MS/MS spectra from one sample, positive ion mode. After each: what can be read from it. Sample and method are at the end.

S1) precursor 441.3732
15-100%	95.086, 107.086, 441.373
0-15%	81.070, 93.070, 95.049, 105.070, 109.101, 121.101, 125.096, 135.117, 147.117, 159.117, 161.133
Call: C30H49O2+; most likely C30H48O2 as [M+H]+. No structure assigned. Class: Prenol lipids. Estimated probability 0.80. Observed at 8.0 min.
Ranked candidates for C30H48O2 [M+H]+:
  allobetulone, CC1(C)CCC23CCC4(C)C(CCC5C6(C)CCC(=O)C(C)(C)C6CCC54C)C2C1OC3, p=8%
  Canophyllal, CC1C(=O)CCC2C1(C)CCC1C2(C)CCC2(C)C3CC(C)(C)CCC3(C=O)CCC12C, p=6%
  other, p=86%
Annotated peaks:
  m/z 441.373 C30H49O2+ precursor
  m/z 161.133 C12H17+
  m/z 159.117 C12H15+
  m/z 147.117 C11H15+
  m/z 135.117 C10H15+
  m/z 109.101 C8H13+
  m/z 107.086 C8H11+
  m/z 105.070 C8H9+
  m/z 95.086 C7H11+
  m/z 95.049 C6H7O+
  m/z 93.070 C7H9+
  m/z 81.070 C6H9+

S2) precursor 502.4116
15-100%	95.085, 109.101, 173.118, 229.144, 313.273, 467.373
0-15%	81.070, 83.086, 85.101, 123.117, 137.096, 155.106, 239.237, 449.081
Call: Ion formula probably C28H56NO6+. Observed at 8.1 min.
Annotated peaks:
  m/z 467.373 C28H51O5+ (H2O + NH3 lost)
  m/z 313.273 C19H37O3+
  m/z 239.237 C16H31O+
  m/z 229.144 C12H21O4+
  m/z 173.118 C9H17O3+
  m/z 155.106 C9H15O2+
  m/z 137.096 C9H13O+
  m/z 123.117 C9H15+
  m/z 109.101 C8H13+
  m/z 95.085 C7H11+
  m/z 85.101 C6H13+
  m/z 83.086 C6H11+
  m/z 81.070 C6H9+

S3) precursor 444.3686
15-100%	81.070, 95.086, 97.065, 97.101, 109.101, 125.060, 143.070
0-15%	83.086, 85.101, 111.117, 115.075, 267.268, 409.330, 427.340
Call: C25H50NO5+; most likely C25H46O5 as [M+NH4]+. No structure assigned. Estimated probability 0.99. Observed at 8.1 min.
Annotated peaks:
  m/z 427.340 C25H47O5+ (NH3 lost)
  m/z 409.330 C25H45O4+ (H2O + NH3 lost)
  m/z 267.268 C18H35O+
  m/z 143.070 C7H11O3+
  m/z 125.060 C7H9O2+
  m/z 115.075 C6H11O2+
  m/z 111.117 C8H15+
  m/z 109.101 C8H13+
  m/z 97.101 C7H13+
  m/z 97.065 C6H9O+
  m/z 95.086 C7H11+
  m/z 85.101 C6H13+
  m/z 83.086 C6H11+
  m/z 81.070 C6H9+

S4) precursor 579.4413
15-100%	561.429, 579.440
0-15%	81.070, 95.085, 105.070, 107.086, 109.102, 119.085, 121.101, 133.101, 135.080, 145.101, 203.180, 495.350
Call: Ion formula C38H59O4+; adduct and structure open. Estimated probability 0.99. Observed at 8.2 min.
Annotated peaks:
  m/z 579.440 C38H59O4+ precursor
  m/z 561.429 C38H57O3+ (H2O lost)
  m/z 203.180 C15H23+
  m/z 145.101 C11H13+
  m/z 119.085 C9H11+
  m/z 109.102 C8H13+
  m/z 107.086 C8H11+
  m/z 105.070 C8H9+
  m/z 95.085 C7H11+
  m/z 81.070 C6H9+

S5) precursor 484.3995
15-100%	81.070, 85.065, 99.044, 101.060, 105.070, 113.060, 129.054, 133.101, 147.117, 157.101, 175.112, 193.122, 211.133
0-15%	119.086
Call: Ion formula C28H54NO5+; adduct and structure open. Estimated probability 0.96. Observed at 8.2 min.
Annotated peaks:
  m/z 211.133 C12H19O3+
  m/z 193.122 C12H17O2+
  m/z 175.112 C12H15O+
  m/z 157.101 C12H13+
  m/z 147.117 C11H15+
  m/z 129.054 C6H9O3+
  m/z 119.086 C9H11+
  m/z 113.060 C6H9O2+
  m/z 105.070 C8H9+
  m/z 101.060 C5H9O2+
  m/z 99.044 C5H7O2+
  m/z 85.065 C5H9O+
  m/z 81.070 C6H9+

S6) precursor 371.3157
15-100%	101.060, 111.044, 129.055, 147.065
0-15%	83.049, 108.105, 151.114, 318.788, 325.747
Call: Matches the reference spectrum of Di(2-ethylhexyl) adipate. Formula C22H42O4, ion [M+H]+, structure CCCCC(CC)COC(=O)CCCCC(=O)OCC(CC)CCCC. Observed at 8.3 min.
Annotated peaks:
  m/z 147.065 C6H11O4+
  m/z 129.055 C6H9O3+
  m/z 111.044 C6H7O2+
  m/z 101.060 C5H9O2+
  m/z 83.049 C5H7O+

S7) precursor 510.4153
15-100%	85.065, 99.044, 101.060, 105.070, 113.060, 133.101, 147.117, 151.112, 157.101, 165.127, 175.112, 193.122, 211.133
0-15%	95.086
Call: Ion formula C30H56NO5+; adduct and structure open. Estimated probability 0.98. Observed at 8.3 min.
Annotated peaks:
  m/z 211.133 C12H19O3+
  m/z 193.122 C12H17O2+
  m/z 175.112 C12H15O+
  m/z 165.127 C11H17O+
  m/z 157.101 C12H13+
  m/z 151.112 C10H15O+
  m/z 147.117 C11H15+
  m/z 113.060 C6H9O2+
  m/z 105.070 C8H9+
  m/z 101.060 C5H9O2+
  m/z 99.044 C5H7O2+
  m/z 95.086 C7H11+
  m/z 85.065 C5H9O+

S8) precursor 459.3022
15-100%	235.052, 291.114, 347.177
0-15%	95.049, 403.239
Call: C28H44O3P+; most likely C28H43O3P as [M+H]+. No structure assigned. Estimated probability 0.90. Observed at 8.3 min.
Ranked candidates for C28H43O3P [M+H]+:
  bis(2,4-ditert-butylphenyl) hydrogen phosphite, CC(C)(C)c1ccc(OP(O)Oc2ccc(C(C)(C)C)cc2C(C)(C)C)c(C(C)(C)C)c1, p=49%
  bis(3,5-ditert-butylphenyl) hydrogen phosphite, CC(C)(C)c1cc(OP(O)Oc2cc(C(C)(C)C)cc(C(C)(C)C)c2)cc(C(C)(C)C)c1, p=3%
  bis(3,4-ditert-butylphenyl) hydrogen phosphite, CC(C)(C)c1ccc(OP(O)Oc2ccc(C(C)(C)C)c(C(C)(C)C)c2)cc1C(C)(C)C, p=3%
  other, p=45%
Annotated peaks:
  m/z 403.239 C24H36O3P+ (C4H8 lost)
  m/z 347.177 C20H28O3P+
  m/z 291.114 C16H20O3P+
  m/z 235.052 C12H12O3P+

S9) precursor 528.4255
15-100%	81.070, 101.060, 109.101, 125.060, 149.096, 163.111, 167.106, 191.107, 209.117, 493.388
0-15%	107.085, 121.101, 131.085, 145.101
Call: Ion formula C30H58NO6+; adduct and structure open. Estimated probability 0.98. Observed at 8.4 min.
Annotated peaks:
  m/z 493.388 C30H53O5+ (H2O + NH3 lost)
  m/z 209.117 C12H17O3+
  m/z 191.107 C12H15O2+
  m/z 167.106 C10H15O2+
  m/z 163.111 C11H15O+
  m/z 149.096 C10H13O+
  m/z 145.101 C11H13+
  m/z 131.085 C10H11+
  m/z 125.060 C7H9O2+
  m/z 109.101 C8H13+
  m/z 107.085 C8H11+
  m/z 101.060 C5H9O2+
  m/z 81.070 C6H9+

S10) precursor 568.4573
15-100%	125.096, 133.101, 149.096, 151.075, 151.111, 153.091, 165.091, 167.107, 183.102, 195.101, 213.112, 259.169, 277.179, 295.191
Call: C33H62NO6+; most likely C33H58O6 as [M+NH4]+. No structure assigned. Estimated probability 0.97. Observed at 8.5 min.
Annotated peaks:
  m/z 295.191 C17H27O4+
  m/z 277.179 C17H25O3+
  m/z 259.169 C17H23O2+
  m/z 213.112 C11H17O4+
  m/z 195.101 C11H15O3+
  m/z 183.102 C10H15O3+
  m/z 167.107 C10H15O2+
  m/z 165.091 C10H13O2+
  m/z 153.091 C9H13O2+
  m/z 151.111 C10H15O+
  m/z 151.075 C9H11O2+
  m/z 149.096 C10H13O+

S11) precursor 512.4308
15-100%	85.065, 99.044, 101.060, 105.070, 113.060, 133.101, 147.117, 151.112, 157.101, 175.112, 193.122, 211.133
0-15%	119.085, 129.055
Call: Ion formula probably C30H58NO5+. Estimated probability 0.78. Observed at 8.6 min.
Annotated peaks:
  m/z 211.133 C12H19O3+
  m/z 193.122 C12H17O2+
  m/z 175.112 C12H15O+
  m/z 157.101 C12H13+
  m/z 151.112 C10H15O+
  m/z 147.117 C11H15+
  m/z 129.055 C6H9O3+
  m/z 119.085 C9H11+
  m/z 113.060 C6H9O2+
  m/z 105.070 C8H9+
  m/z 101.060 C5H9O2+
  m/z 99.044 C5H7O2+
  m/z 85.065 C5H9O+

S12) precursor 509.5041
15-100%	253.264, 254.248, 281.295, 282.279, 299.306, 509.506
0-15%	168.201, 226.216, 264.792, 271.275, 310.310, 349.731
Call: C32H65N2O2+; most likely C32H64N2O2 as [M+H]+. No structure assigned. Class: Fatty Acyls. Estimated probability 0.93. Observed at 9.5 min.
Ranked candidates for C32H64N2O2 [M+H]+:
  N-[2-(tetradecanoylamino)ethyl]hexadecanamide, CCCCCCCCCCCCCCCC(=O)NCCNC(=O)CCCCCCCCCCCCC, p=50%
  other, p=50%
Annotated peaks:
  m/z 509.506 C32H65N2O2+ precursor
  m/z 310.310 C20H40NO+
  m/z 299.306 C18H39N2O+
  m/z 282.279 C18H36NO+
  m/z 281.295 C18H37N2+
  m/z 271.275 C16H35N2O+
  m/z 254.248 C16H32NO+
  m/z 253.264 C16H33N2+
  m/z 226.216 C14H28NO+

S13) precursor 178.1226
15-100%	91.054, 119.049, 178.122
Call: Ion formula C11H16NO+; adduct and structure open. Estimated probability 0.99. Observed at 9.7 min.
Annotated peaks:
  m/z 178.122 C11H16NO+ precursor
  m/z 119.049 C8H7O+ (C3H9N lost)
  m/z 91.054 C7H7+ (C4H9NO lost)

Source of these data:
Study organism: Homo sapiens
Acquired on: Q Exactive
Sample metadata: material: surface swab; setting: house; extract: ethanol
Title: Homechem LCMS data
Tags: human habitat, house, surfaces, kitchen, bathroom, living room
